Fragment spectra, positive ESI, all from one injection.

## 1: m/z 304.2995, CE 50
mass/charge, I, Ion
56.050, 3.9, 
58.065, 39.4, C3H8N+
69.070, 3.1, 
69.889, 3.5, 
70.065, 6.5, C4H8N+
72.081, 6.0, C4H10N+
74.060, 7.2, 
86.097, 12.7, C5H12N+
91.054, 100.0, C7H7+
101.071, 3.3, 
187.144, 11.3, 
212.237, 25.5, C14H30N+ loss of C7H8
304.299, 35.4, C21H38N+ precursor
Assignment: Composition C21H38N+; not identified further. Likely class: Benzene and substituted derivatives. Estimated probability 1.00. RT = 382 s

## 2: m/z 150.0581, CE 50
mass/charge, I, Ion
56.049, 100.0, C3H6N+ loss of C2H6O2S
61.011, 66.4, C2H5S+ loss of C3H7NO2
74.024, 7.9, C2H4NO2+ loss of C3H8S
74.060, 5.0, C3H8NO+ loss of C2H4OS
84.045, 2.6, C4H6NO+ loss of CH6OS
87.026, 9.6, C4H7S+ loss of CH5NO2
102.055, 10.8, C4H8NO2+ loss of CH4S
104.053, 41.1, C4H10NS+ loss of CH2O2
124.855, 2.5, 
133.032, 24.5, C5H9O2S+ loss of NH3
Assignment: [M+H]+, C5H11NO2S, C(CSC)C(N)C(=O)O, Methionine [level 2] A positional isomer or stereoisomer could give the same spectrum. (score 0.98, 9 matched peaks). RT = 383 s

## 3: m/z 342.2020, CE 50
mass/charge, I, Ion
55.054, 9.3, C4H7+
69.070, 8.5, C5H9+
70.065, 2.8, 
72.081, 100.0, C4H10N+
84.044, 43.7, C4H6NO+
86.096, 61.7, C5H12N+
118.086, 25.3, C5H12NO2+
129.066, 10.7, C5H9N2O2+
183.112, 2.7, 
197.128, 25.3, C10H17N2O2+
Assignment: Composition C16H28N3O5+; not identified further. Likely class: Polypeptides. Estimated probability 1.00. RT = 383 s.
Structure candidates, most likely first: Glu-Ile-Val, CCC(C)C(NC(=O)C(N)CCC(=O)O)C(=O)NC(C(=O)O)C(C)C as [M+H-H2O]+, p=0.11; CCC(C)C(NC(=O)C1CCC(=O)N1)C(=O)NC(C(=O)O)C(C)C as [M+H]+ (in silico), p=0.09; something else, p=0.80

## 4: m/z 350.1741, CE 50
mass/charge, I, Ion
56.050, 29.0, C3H6N+
58.065, 9.8, C3H8N+
70.065, 15.8, C4H8N+
72.081, 100.0, C4H10N+
74.060, 43.6, C3H8NO+
84.044, 16.2, C4H6NO+
99.881, 8.8, 
101.071, 25.2, C4H9N2O+
104.053, 10.5, C4H10NS+
110.096, 14.2, C7H12N+
120.081, 14.6, C8H10N+
128.107, 30.0, C7H14NO+
129.102, 15.5, C6H13N2O+
130.065, 39.2, C9H8N+
132.044, 17.5, C8H6NO+
157.076, 32.9, C10H9N2+
158.060, 25.9, C10H8NO+
173.128, 94.4, C8H17N2O2+
175.086, 21.2, C10H11N2O+
Assignment: Likely formula C14H27N3O5S ([M+H]+, ion C14H28N3O5S+). Likely class: Carboxylic acids and derivatives. Estimated probability 0.99. RT = 383 s.
Structure candidates for C14H27N3O5S [M+H]+, most likely first: Thr-Val-Met, CSCCC(NC(=O)C(NC(=O)C(N)C(C)O)C(C)C)C(=O)O, p=0.49; Val-Thr-Met, CSCCC(NC(=O)C(NC(=O)C(N)C(C)C)C(C)O)C(=O)O, p=0.03; something else, p=0.48

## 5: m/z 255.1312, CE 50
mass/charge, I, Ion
86.096, 45.2, C5H12N+
98.022, 19.6, C2H5NNaO2+
142.048, 82.2, C4H9NNaO3+
211.106, 34.1, C8H16N2NaO3+ loss of C2H4O
255.132, 100.0, C10H20N2NaO4+ precursor
Assignment: Likely formula C10H20N2O4 ([M+Na]+, ion C10H20N2NaO4+). Likely class: Carboxylic acids and derivatives. Estimated probability 0.99. RT = 383 s

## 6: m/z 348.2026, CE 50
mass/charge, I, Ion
56.049, 12.4, C3H6N+
70.065, 62.5, C4H8N+
96.081, 100.0, C6H10N+
98.096, 27.9, C6H12N+
146.095, 16.4, 
289.155, 28.2, C16H21N2O3+ loss of CH5N3
Assignment: Composition C17H26N5O3+; not identified further. Likely class: Carboxylic acids and derivatives. Estimated probability 0.93. RT = 383 s

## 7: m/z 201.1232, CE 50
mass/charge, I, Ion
55.054, 12.0, C4H7+
56.049, 16.8, C3H6N+
70.065, 15.5, C4H8N+
72.081, 100.0, C4H10N+
74.060, 43.3, C3H8NO+
84.044, 24.9, C4H6NO+
86.096, 28.4, C5H12N+
110.096, 24.3, C7H12N+ loss of C2H5NO3
128.107, 20.3, C7H14NO+ loss of C2H3NO2
138.091, 16.4, C8H12NO+ loss of CH5NO2
156.102, 17.0, C8H14NO2+ loss of CH3NO
Assignment: Composition C9H17N2O3+; not identified further. Likely class: Carboxylic acids and derivatives. Estimated probability 1.00. RT = 383 s

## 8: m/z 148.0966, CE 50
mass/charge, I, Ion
74.006, 39.1, 
74.024, 100.0, C2H4NO2+ loss of C4H10O
84.044, 56.5, C4H6NO+ loss of C2H8O2
84.080, 30.9, C5H10N+ loss of CH2O2 + H2O
103.055, 26.4, 
Assignment: Composition C6H14NO3+; not identified further. Likely class: Carboxylic acids and derivatives. Estimated probability 1.00. RT = 383 s

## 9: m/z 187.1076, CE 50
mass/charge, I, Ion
43.054, 4.4, C3H7+
44.049, 9.9, C2H6N+
45.045, 4.0, 
55.054, 11.1, C4H7+
56.049, 100.0, C3H6N+
57.033, 4.9, C3H5O+
58.065, 66.2, C3H8N+
59.049, 3.5, 
63.965, 2.2, 
68.049, 17.0, C4H6N+
69.070, 28.4, C5H9+
70.065, 74.7, C4H8N+
72.081, 6.6, C4H10N+
73.039, 9.8, C2H5N2O+
74.060, 47.3, C3H8NO+
79.054, 2.3, 
81.070, 20.8, C6H9+
82.065, 19.8, C5H8N+
83.086, 3.6, 
84.044, 51.3, C4H6NO+
84.081, 8.0, C5H10N+
85.089, 3.2, 
86.060, 45.0, C4H8NO+
86.096, 48.9, C5H12N+
96.081, 4.6, C6H10N+ loss of C2H5NO3
98.096, 16.6, C6H12N+ loss of C2H3NO3
100.075, 15.9, C5H10NO+ loss of C3H5NO2
101.071, 61.3, C4H9N2O+ loss of C4H6O2
107.085, 3.0, 
109.101, 3.6, 
122.096, 3.7, 
124.112, 18.9, 
126.092, 14.4, C7H12NO+ loss of CH3NO2
126.128, 12.2, 
142.123, 63.3, 
143.118, 12.2, C7H15N2O+ loss of CO2
Assignment: Composition C8H15N2O3+; not identified further. Estimated probability 0.96. RT = 383 s

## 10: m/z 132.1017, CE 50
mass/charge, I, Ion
41.038, 2.9, C3H5+ loss of C3H9NO2
43.054, 2.9, C3H7+ loss of C3H7NO2
44.049, 12.3, C2H6N+ loss of C4H8O2
57.034, 6.0, 
69.070, 5.9, C5H9+ loss of CH5NO2
86.096, 100.0, C5H12N+ loss of CH2O2
87.026, 3.3, 
132.102, 3.3, C6H14NO2+ precursor
Assignment: [M+H]+ of C6H13NO2. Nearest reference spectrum Leucine, CC(C)CC(N)C(=O)O; the fit is partial, so an isomer is as likely. Ambiguous: Norleucine (CCCCC(N)C(=O)O) fits too. (Carboxylic acids and derivatives). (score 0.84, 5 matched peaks). RT = 383 s

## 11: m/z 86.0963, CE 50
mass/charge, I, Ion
41.038, 27.3, C3H5+ loss of C2H7N
42.034, 4.8, C2H4N+ loss of C3H8
43.054, 25.8, C3H7+ loss of C2H5N
44.049, 100.0, C2H6N+ loss of C3H6
57.057, 8.0, 
58.065, 3.4, 
69.070, 36.4, C5H9+ loss of NH3
86.096, 81.6, C5H12N+ precursor
Assignment: Composition C5H12N+; not identified further. Possibly formed in the source. Estimated probability 1.00. RT = 383 s

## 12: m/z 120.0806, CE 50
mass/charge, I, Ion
42.034, 1.6, 
56.049, 2.4, C3H6N+ loss of C5H4
74.060, 2.1, 
77.038, 3.8, C6H5+ loss of C2H5N
91.054, 6.5, C7H7+ loss of CH3N
93.070, 10.3, C7H9+ loss of HCN
95.049, 1.7, 
103.054, 54.8, C8H7+ loss of NH3
105.045, 2.1, 
118.065, 1.2, 
120.081, 100.0, C8H10N+ precursor
Assignment: Composition C8H10N+; not identified further. Possibly formed in the source. Estimated probability 1.00. RT = 384 s

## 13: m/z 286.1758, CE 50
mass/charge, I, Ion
56.049, 4.9, C3H6N+
58.065, 45.7, C3H8N+
67.054, 3.2, 
69.070, 3.2, 
70.065, 48.5, C4H8N+
82.065, 7.6, C5H8N+
84.081, 100.0, C5H10N+
86.096, 13.9, C5H12N+
110.096, 50.2, C7H12N+
112.112, 4.4, C7H14N+
127.123, 10.0, C7H15N2+
130.086, 5.5, C6H12NO2+
155.118, 4.5, C8H15N2O+
156.102, 2.7, 
173.128, 19.7, C8H17N2O2+
183.149, 4.1, C10H19N2O+
195.149, 2.5, 
243.171, 2.1, 
269.186, 9.8, 
Assignment: Composition C13H24N3O4+; not identified further. Possibly formed in the source. Estimated probability 0.99. RT = 384 s

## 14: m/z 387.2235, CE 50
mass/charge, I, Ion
70.065, 100.0, C4H8N+
84.081, 24.1, C5H10N+
89.037, 9.2, 
110.096, 24.7, C7H12N+
173.129, 14.6, C8H17N2O2+
187.108, 33.1, C8H15N2O3+
Assignment: Likely formula C17H30N4O6 ([M+H]+, ion C17H31N4O6+). Estimated probability 0.96. RT = 384 s.
Structure candidates for C17H30N4O6 [M+H]+, most likely first: CC(NC(=O)C1CCCN1C(=O)C(NC(=O)C(N)C(C)O)C(C)C)C(=O)O (in silico), p=0.17; something else, p=0.83

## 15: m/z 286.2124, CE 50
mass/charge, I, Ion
56.049, 4.5, C3H6N+
58.065, 46.3, C3H8N+
69.070, 3.9, 
70.065, 63.3, C4H8N+
72.081, 2.3, 
82.065, 6.8, C5H8N+
84.081, 100.0, C5H10N+
86.096, 14.9, C5H12N+
110.096, 46.9, C7H12N+
112.112, 6.0, C7H14N+
127.123, 9.8, C7H15N2+
130.086, 5.4, C6H12NO2+
155.117, 3.9, 
156.102, 3.3, 
173.128, 23.2, C8H17N2O2+
183.149, 4.6, C10H19N2O+
269.186, 10.2, C14H25N2O3+ loss of NH3
286.213, 4.9, C14H28N3O3+ precursor
Assignment: Ion formula probably C14H28N3O3+. Likely class: Carboxylic acids and derivatives. Estimated probability 0.82. RT = 384 s

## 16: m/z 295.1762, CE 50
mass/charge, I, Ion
53.066, 3.1, 
55.054, 5.0, C4H7+
56.049, 39.4, C3H6N+
68.049, 7.7, C4H6N+
69.070, 22.6, C5H9+
70.065, 10.9, C4H8N+
81.045, 4.3, C4H5N2+
83.060, 7.0, C4H7N2+
86.096, 20.0, C5H12N+
92.049, 6.3, C6H6N+
94.066, 4.0, 
95.060, 92.5, C5H7N2+
109.076, 46.0, C6H9N2+
110.071, 100.0, C5H8N3+
112.112, 60.6, C7H14N+
119.060, 23.6, C7H7N2+
120.082, 3.3, 
121.076, 23.2, C7H9N2+
136.087, 52.6, C7H10N3+
138.102, 64.7, C7H12N3+
147.055, 16.4, C8H7N2O+
156.077, 15.2, C6H10N3O2+
164.082, 4.3, C8H10N3O+
182.093, 9.9, C8H12N3O2+
190.133, 4.4, C11H16N3+
213.097, 3.1, 
234.125, 13.3, 
249.171, 15.7, C13H21N4O+ loss of CH2O2
295.178, 5.1, C14H23N4O3+ precursor
Assignment: Likely formula C14H22N4O3 ([M+H]+, ion C14H23N4O3+). Likely class: Carboxylic acids and derivatives. Estimated probability 0.79. RT = 384 s

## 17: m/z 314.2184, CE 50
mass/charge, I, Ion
55.054, 3.6, 
56.049, 54.2, C3H6N+
60.056, 11.6, 
69.070, 11.7, C5H9+
70.065, 100.0, C4H8N+
72.081, 6.0, C4H10N+
84.081, 2.1, 
86.096, 32.2, C5H12N+
95.060, 2.0, 
96.081, 4.4, C6H10N+
98.060, 2.6, 
98.096, 22.1, C6H12N+
112.087, 11.8, C5H10N3+
112.112, 62.8, C7H14N+
113.071, 5.2, C5H9N2O+
114.102, 3.7, 
115.087, 2.9, 
116.071, 9.8, C5H10NO2+
130.098, 5.2, C5H12N3O+
140.119, 2.9, 
141.102, 18.0, C7H13N2O+
142.086, 13.8, C7H12NO2+
156.114, 6.4, C7H14N3O+
157.109, 3.6, 
157.133, 5.0, C8H17N2O+
158.092, 15.1, C6H12N3O2+
175.119, 22.1, C6H15N4O2+
182.130, 2.5, 
184.108, 6.7, C8H14N3O2+
194.116, 2.7, 
253.165, 9.7, C12H21N4O2+ loss of C2H7NO
255.170, 4.8, C13H23N2O3+ loss of CH5N3
271.176, 4.3, C12H23N4O3+ loss of C2H5N
297.192, 11.9, C14H25N4O3+ loss of NH3
314.219, 31.2, C14H28N5O3+ precursor
Assignment: Likely formula C14H27N5O3 ([M+H]+, ion C14H28N5O3+). Likely class: Carboxylic acids and derivatives. Estimated probability 0.82. RT = 384 s

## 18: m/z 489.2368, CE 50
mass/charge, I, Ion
56.049, 8.1, C3H6N+
61.010, 5.8, C2H5S+
70.065, 100.0, C4H8N+
86.096, 15.8, C5H12N+
104.053, 15.5, C4H10NS+
120.081, 7.4, C8H10N+
183.149, 12.0, C10H19N2O+
201.106, 3.3, 
211.144, 4.8, C11H19N2O2+
217.134, 3.0, 
229.100, 2.2, 
245.113, 8.6, C10H17N2O5+
261.144, 2.0, 
342.181, 2.7, 
358.197, 3.8, 
Assignment: Likely formula C21H36N4O7S ([M+H]+, ion C21H37N4O7S+). Likely class: Polypeptides. Estimated probability 0.97. RT = 385 s.
Structure candidates for C21H36N4O7S [M+H]+, most likely first: CCC(C)C(NC(=O)C1CCCN1C(=O)C(N)CCSC)C(=O)NC(CCC(=O)O)C(=O)O (in silico), p=0.15; something else, p=0.85

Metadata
Species: Escherichia coli
Acquired on: Thermo Orbitrap Exploris 240
Material: culture supernatant
Strain: clinical isolate
Time: 2 h
Treatment: untreated growth control
This injection: sample source: E coli bacteria medium supernatant; timepoint: 2h
Study: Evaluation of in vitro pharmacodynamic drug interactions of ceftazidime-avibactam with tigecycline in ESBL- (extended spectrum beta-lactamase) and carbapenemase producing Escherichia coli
